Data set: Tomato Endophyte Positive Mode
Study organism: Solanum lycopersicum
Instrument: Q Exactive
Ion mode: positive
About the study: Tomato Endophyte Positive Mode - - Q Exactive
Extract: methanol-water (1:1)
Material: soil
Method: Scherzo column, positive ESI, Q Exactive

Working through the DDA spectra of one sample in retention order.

{"spectrumId": 1, "precursorCharge": "1+", "parentMz": 153.0912, "retentionTimeS": 504, "peaks": [[75.0444, 46, "C3H7O2+ loss of C6H6"], [79.0545, 7, "C6H7+ loss of C3H6O2"], [91.0544, 33, "C7H7+ loss of C2H6O2"], [93.0701, 13, "C7H9+ loss of C2H4O2"], [95.0493, 26, "C6H7O+ loss of C3H6O"], [95.0858, 4, "C7H11+ loss of C2H2O2"], [106.0416, 5], [107.0493, 6, "C7H7O+ loss of C2H6O"], [107.0857, 8, "C8H11+ loss of CH2O2"], [108.0573, 4], [109.0650, 7, "C7H9O+ loss of C2H4O"], [111.0443, 8, "C6H7O2+ loss of C3H6"], [111.0806, 5, "C7H11O+ loss of C2H2O"], [121.0287, 10], [121.0650, 100, "C8H9O+ loss of CH4O"], [122.0729, 8], [123.0443, 4, "C7H7O2+ loss of C2H6"], [123.0807, 9, "C8H11O+ loss of CH2O"], [125.0600, 7, "C7H9O2+ loss of C2H4"], [138.0678, 27, "C8H10O2+•"], [153.0913, 99, "C9H13O2+ (precursor)"]]}
Call: Composition C9H13O2+; not identified further.

{"spectrumId": 2, "precursorCharge": "1+", "parentMz": 419.1704, "retentionTimeS": 504, "peaks": [[105.0701, 19, "C8H9+"], [107.0494, 17, "C7H7O+"], [121.0650, 35, "C8H9O+"], [133.0650, 17, "C9H9O+"], [149.0601, 52, "C9H9O2+"], [161.0600, 32, "C10H9O2+"], [167.0707, 67, "C9H11O3+"], [177.0551, 37, "C10H9O3+"], [181.0504, 22, "C9H9O4+"], [181.0861, 34, "C10H13O3+"], [209.0812, 46, "C11H13O4+"], [217.0864, 23, "C13H13O3+"], [247.0759, 17], [277.0872, 19], [279.1015, 27], [291.1013, 17, "C19H15O3+ loss of C3H12O5"], [307.0964, 27, "C19H15O4+ loss of C3H12O4"], [330.1093, 17, "C18H18O6+•"], [339.1239, 16, "C20H19O5+ loss of C2H8O3"], [341.1387, 18, "C20H21O5+ loss of C2H6O3"], [351.1234, 19, "C21H19O5+ loss of CH8O3"], [359.1507, 24, "C20H23O6+ loss of C2H4O2"], [369.1344, 33, "C21H21O6+ loss of CH6O2"], [383.1502, 42, "C22H23O6+ loss of 2 H2O"], [387.1446, 100, "C21H23O7+ loss of CH4O"], [391.1763, 52, "C21H27O7+ loss of CO"], [401.1609, 33, "C22H25O7+ loss of H2O"], [419.1701, 21, "C22H27O8+ (precursor)"]]}
Call: C22H27O8+; most likely C22H26O8 as [M+H]+. No structure assigned.

{"spectrumId": 3, "precursorCharge": "1+", "parentMz": 121.0649, "retentionTimeS": 504, "peaks": [[77.0388, 3, "C6H5+ loss of C2H4O"], [78.0467, 15, "C6H6+•"], [79.0545, 9, "C6H7+ loss of C2H2O"], [91.0544, 69, "C7H7+ loss of CH2O"], [93.0701, 30, "C7H9+ loss of CO"], [95.0493, 37, "C6H7O+ loss of C2H2"], [103.0545, 14, "C8H7+ loss of H2O"], [105.0449, 5], [105.0701, 16], [106.0415, 23, "C7H6O+•"], [119.0857, 3], [121.0650, 100, "C8H9O+ (precursor)"]]}
Call: Composition C8H9O+; not identified further. Possibly an in-source product of 1.

{"spectrumId": 4, "precursorCharge": "1+", "parentMz": 611.1607, "retentionTimeS": 505, "peaks": [[85.0287, 12, "C4H5O2+"], [179.0481, 6], [209.0816, 5, "C11H13O4+"], [287.0553, 20, "C15H11O6+"], [297.0757, 8, "C17H13O5+"], [299.0548, 100, "C16H11O6+"], [300.0615, 6], [303.0499, 34, "C15H11O7+"], [308.0912, 6], [311.0554, 21, "C17H11O6+"], [313.0703, 16, "C17H13O6+"], [323.0553, 19, "C18H11O6+"], [325.0709, 23, "C18H13O6+"], [327.0502, 8, "C17H11O7+"], [329.0659, 44, "C17H13O7+"], [339.0497, 7, "C18H11O7+"], [339.0876, 19, "C19H15O6+"], [341.0669, 9, "C18H13O7+"], [349.0719, 7], [351.0505, 5], [353.0662, 24, "C19H13O7+"], [367.0817, 25, "C20H15O7+"], [369.0607, 8, "C19H13O8+"], [377.0653, 6], [395.0770, 56], [413.0876, 88, "C21H17O9+ loss of C6H14O7"], [431.0980, 31, "C21H19O10+ loss of C6H12O6"], [575.1404, 5, "C27H27O14+ loss of 2 H2O"]]}
Call: Composition C27H31O16+; not identified further.

{"spectrumId": 5, "precursorCharge": "1+", "parentMz": 577.1552, "retentionTimeS": 506, "peaks": [[283.0600, 20, "C16H11O5+"], [295.0601, 100, "C17H11O5+"], [307.0601, 58, "C18H11O5+"], [309.0742, 26], [321.0762, 38, "C19H13O5+"], [323.0554, 82], [325.0708, 85, "C18H13O6+"], [335.0920, 25, "C20H15O5+"], [337.0710, 56, "C19H13O6+"], [349.0714, 45, "C20H13O6+"], [353.0662, 90], [361.0716, 19], [363.0878, 26], [377.0649, 23], [379.0819, 27, "C21H15O7+ loss of C6H14O7"], [391.0820, 48], [403.0806, 20], [407.0763, 33], [409.0924, 57, "C22H17O8+ loss of C5H12O6"], [421.0919, 29], [427.1040, 36, "C22H19O9+ loss of C5H10O5"], [439.1033, 54, "C23H19O9+ loss of C4H10O5"], [457.1144, 42, "C23H21O10+ loss of C4H8O4"], [481.1137, 72, "C25H21O10+ loss of C2H8O4"], [505.1139, 19, "C27H21O10+ loss of H8O4"], [523.1241, 29, "C27H23O11+ loss of 3 H2O"], [541.1349, 47, "C27H25O12+ loss of 2 H2O"], [559.1448, 20, "C27H27O13+ loss of H2O"]]}
Call: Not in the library, but it fragments like Vicenin 2 (O=c1cc(-c2ccc(O)cc2)oc2c(C3OC(CO)C(O)C(O)C3O)c(O)c(C3OC(CO)C(O)C(O)C3O)c(O)c12) offset by -18.0106 = -H2O. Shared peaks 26, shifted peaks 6. That gives C27H29O14+. The scaffold is a hypothesis.

{"spectrumId": 6, "precursorCharge": "1+", "parentMz": 357.1340, "retentionTimeS": 506, "peaks": [[137.0599, 100, "C8H9O2+"], [143.0494, 5, "C10H7O+"], [151.0392, 15, "C8H7O3+"], [167.0708, 4, "C9H11O3+ loss of C11H10O3"], [203.0704, 4, "C12H11O3+ loss of C8H10O3"], [219.0810, 6, "C16H11O+ loss of C4H10O5"], [234.0682, 7], [235.0760, 5, "C16H11O2+ loss of C4H10O4"], [247.0759, 7, "C17H11O2+ loss of C3H10O4"], [249.0912, 16, "C17H13O2+ loss of C3H8O4"], [251.1071, 4, "C17H15O2+ loss of C3H6O4"], [261.0914, 5, "C18H13O2+ loss of C2H8O4"], [263.0700, 5, "C17H11O3+ loss of C3H10O3"], [265.0858, 6, "C17H13O3+ loss of C3H8O3"], [277.0859, 24, "C18H13O3+ loss of C2H8O3"], [279.1015, 8, "C18H15O3+ loss of C2H6O3"], [281.0808, 4, "C17H13O4+ loss of C3H8O2"], [297.1112, 5, "C18H17O4+ loss of C2H4O2"], [307.0955, 7, "C19H15O4+ loss of CH6O2"], [309.1115, 10, "C19H17O4+ loss of CH4O2"], [321.1126, 4, "C20H17O4+ loss of 2 H2O"], [327.1228, 17, "C19H19O5+ loss of CH2O"], [339.1234, 31, "C20H19O5+ loss of H2O"], [357.1341, 47, "C20H21O6+ (precursor)"]]}
Call: Composition C20H21O6+; not identified further.

{"spectrumId": 7, "precursorCharge": "1+", "parentMz": 265.1434, "retentionTimeS": 507, "peaks": [[93.0701, 34, "C7H9+ loss of C8H12O4"], [95.0492, 50, "C6H7O+ loss of C9H14O3"], [95.0856, 30, "C7H11+ loss of C8H10O4"], [105.0700, 56, "C8H9+ loss of C7H12O4"], [109.0651, 40, "C7H9O+ loss of C8H12O3"], [111.0443, 36, "C6H7O2+ loss of C9H14O2"], [119.0858, 69, "C9H11+ loss of C6H10O4"], [121.0650, 42, "C8H9O+ loss of C7H12O3"], [131.0857, 49, "C10H11+ loss of C5H10O4"], [135.0806, 87, "C9H11O+ loss of C6H10O3"], [145.0652, 65, "C10H9O+ loss of C5H12O3"], [145.1015, 40, "C11H13+ loss of C4H8O4"], [147.0806, 44, "C10H11O+ loss of C5H10O3"], [159.0809, 55, "C11H11O+ loss of C4H10O3"], [159.1169, 52, "C12H15+ loss of C3H6O4"], [161.0966, 54, "C11H13O+ loss of C4H8O3"], [165.0914, 42, "C10H13O2+ loss of C5H8O2"], [173.0602, 58], [175.0756, 100, "C11H11O2+ loss of C4H10O2"], [175.1120, 35, "C12H15O+ loss of C3H6O3"], [187.1119, 68, "C13H15O+ loss of C2H6O3"], [201.1276, 39, "C14H17O+ loss of CH2O2 + H2O"], [203.1069, 56, "C13H15O2+ loss of C2H6O2"], [205.0866, 51, "C12H13O3+ loss of C3H8O"], [217.0870, 32, "C13H13O3+ loss of C2H8O"], [229.1227, 39, "C15H17O2+ loss of 2 H2O"], [247.1324, 55, "C15H19O3+ loss of H2O"], [265.1440, 82, "C15H21O4+ (precursor)"]]}
Call: Composition C15H21O4+; not identified further.

{"spectrumId": 8, "precursorCharge": "1+", "parentMz": 247.0815, "retentionTimeS": 509, "peaks": [[71.0131, 33, "C3H3O2+ loss of C7H12O5"], [73.0288, 20, "C3H5O2+ loss of C7H10O5"], [75.0080, 15, "C2H3O3+ loss of C8H12O4"], [89.0235, 34, "C3H5O3+ loss of C7H10O4"], [89.0599, 19, "C4H9O2+ loss of C6H6O5"], [101.0599, 9, "C5H9O2+ loss of C5H6O5"], [103.0391, 5, "C4H7O3+ loss of C6H8O4"], [117.0184, 12, "C4H5O4+ loss of C6H10O3"], [117.0548, 21, "C5H9O3+ loss of C5H6O4"], [145.0134, 11, "C5H5O5+ loss of C5H10O2"], [145.0498, 14, "C6H9O4+ loss of C4H6O3"], [173.0448, 100, "C7H9O5+ loss of C3H6O2"], [201.0395, 11, "C8H9O6+ loss of C2H6O"], [247.0809, 14, "C10H15O7+ (precursor)"]]}
Call: C10H15O7+; most likely C10H14O7 as [M+H]+. No structure assigned.
Structure candidates for C10H14O7 [M+H]+, most likely first: diethyl 5-oxo-1,4-dioxane-2,3-dicarboxylate, CCOC(=O)C1OCC(=O)OC1C(=O)OCC, p=14%; none of these, p=86%

{"spectrumId": 9, "precursorCharge": "1+", "parentMz": 593.1514, "retentionTimeS": 509, "peaks": [[203.0527, 16], [232.0713, 12], [233.0748, 10], [287.0547, 15, "C15H11O6+"], [297.0756, 8, "C17H13O5+"], [299.0547, 100, "C16H11O6+"], [311.0549, 35, "C17H11O6+"], [313.0700, 22, "C17H13O6+"], [323.0551, 37, "C18H11O6+"], [325.0703, 23, "C18H13O6+"], [327.0505, 9, "C17H11O7+"], [329.0656, 40, "C17H13O7+"], [337.0710, 7, "C19H13O6+"], [339.0495, 9, "C18H11O7+"], [339.0872, 20, "C19H15O6+"], [341.0663, 23, "C18H13O7+"], [351.0497, 9, "C19H11O7+"], [353.0662, 21, "C19H13O7+"], [367.0816, 30, "C20H15O7+"], [369.0613, 44, "C19H13O8+"], [377.0658, 8], [395.0767, 48, "C21H15O8+ loss of C6H14O7"], [407.0778, 9], [413.0875, 98, "C21H17O9+ loss of C6H12O6"], [425.0861, 12, "C22H17O9+ loss of C5H12O6"], [431.0984, 24, "C21H19O10+ loss of C6H10O5"], [497.1100, 8, "C25H21O11+ loss of C2H8O4"], [557.1299, 7, "C27H25O13+ loss of 2 H2O"]]}
Call: Composition C27H29O15+; not identified further.

{"spectrumId": 10, "precursorCharge": "1+", "parentMz": 579.1716, "retentionTimeS": 510, "peaks": [[71.0495, 25, "C4H7O+"], [85.0286, 32, "C4H5O2+"], [167.0704, 16, "C9H11O3+"], [283.0602, 97, "C16H11O5+"], [295.0603, 36, "C17H11O5+"], [307.0599, 29, "C18H11O5+"], [309.0756, 30, "C18H13O5+"], [313.0704, 100, "C17H13O6+"], [321.0762, 19, "C19H13O5+"], [323.0912, 18, "C19H15O5+"], [325.0708, 42, "C18H13O6+"], [337.0709, 88, "C19H13O6+"], [349.0717, 32], [351.0869, 15, "C20H15O6+"], [361.0709, 17], [363.0871, 16], [367.0819, 29, "C20H15O7+"], [375.0872, 15], [379.0819, 49], [381.0975, 22, "C21H17O7+ loss of C6H14O7"], [393.0979, 17], [397.0929, 18, "C21H17O8+ loss of C6H14O6"], [405.0972, 17], [415.1033, 28, "C21H19O9+ loss of C6H12O5"], [423.1087, 16], [433.1145, 31, "C21H21O10+ loss of C6H10O4"], [525.1412, 22, "C27H25O11+ loss of 3 H2O"], [543.1522, 16, "C27H27O12+ loss of 2 H2O"]]}
Call: C27H31O14+; most likely C27H30O14 as [M+H]+. No structure assigned.

{"spectrumId": 11, "precursorCharge": "1+", "parentMz": 503.1915, "retentionTimeS": 511, "peaks": [[85.0286, 5, "C4H5O2+"], [105.0700, 4, "C8H9+"], [137.0600, 100, "C8H9O2+"], [161.0600, 16, "C10H9O2+"], [175.0757, 33, "C11H11O2+"], [187.0756, 10, "C12H11O2+"], [191.0858, 4, "C15H11+"], [199.0757, 9, "C13H11O2+"], [219.0809, 8, "C16H11O+"], [231.0806, 5, "C17H11O+"], [251.1068, 15, "C17H15O2+"], [259.0757, 4, "C18H11O2+"], [279.1016, 13, "C18H15O3+"], [291.1014, 11, "C19H15O3+"], [311.1276, 25, "C19H19O4+ loss of C7H12O6"], [323.1281, 15, "C20H19O4+ loss of C6H12O6"]]}
Call: Level 2: Dehydrodiconiferyl alcohol 4-O-beta-D-glucopyranoside | C26H32O11 | [M+H-H2O]+ | COc1cc(C2Oc3c(OC)cc(C=CCO)cc3C2CO)ccc1OC1OC(CO)C(O)C(O)C1O Isomers are not excluded.

{"spectrumId": 12, "precursorCharge": "1+", "parentMz": 341.1390, "retentionTimeS": 511, "peaks": [[105.0700, 9, "C8H9+"], [107.0493, 13, "C7H7O+"], [129.0701, 28, "C10H9+"], [133.0648, 7, "C9H9O+"], [137.0600, 100, "C8H9O2+"], [155.0496, 7, "C11H7O+ loss of C9H14O4"], [159.0808, 18, "C11H11O+ loss of C9H10O4"], [161.0600, 24, "C10H9O2+ loss of C10H12O3"], [167.0706, 36, "C9H11O3+ loss of C11H10O2"], [175.0757, 46, "C11H11O2+ loss of C9H10O3"], [187.0757, 56, "C12H11O2+ loss of C8H10O3"], [191.0861, 9, "C15H11+ loss of C5H10O5"], [203.0854, 7, "C16H11+ loss of C4H10O5"], [219.0809, 16, "C16H11O+ loss of C4H10O4"], [221.0964, 13, "C16H13O+ loss of C4H8O4"], [231.0810, 9, "C17H11O+ loss of C3H10O4"], [234.0680, 10, "C16H10O2+•"], [249.0914, 22, "C17H13O2+ loss of C3H8O3"], [251.1070, 21, "C17H15O2+ loss of C3H6O3"], [277.0861, 12, "C18H13O3+ loss of C2H8O2"], [279.1004, 18], [281.1172, 39, "C18H17O3+ loss of C2H4O2"], [291.1016, 9, "C19H15O3+ loss of CH6O2"], [294.0891, 7], [309.1118, 38, "C19H17O4+ loss of CH4O"], [311.1264, 16], [323.1282, 8, "C20H19O4+ loss of H2O"], [341.1380, 36, "C20H21O5+ (precursor)"]]}
Call: Composition C20H21O5+; not identified further.
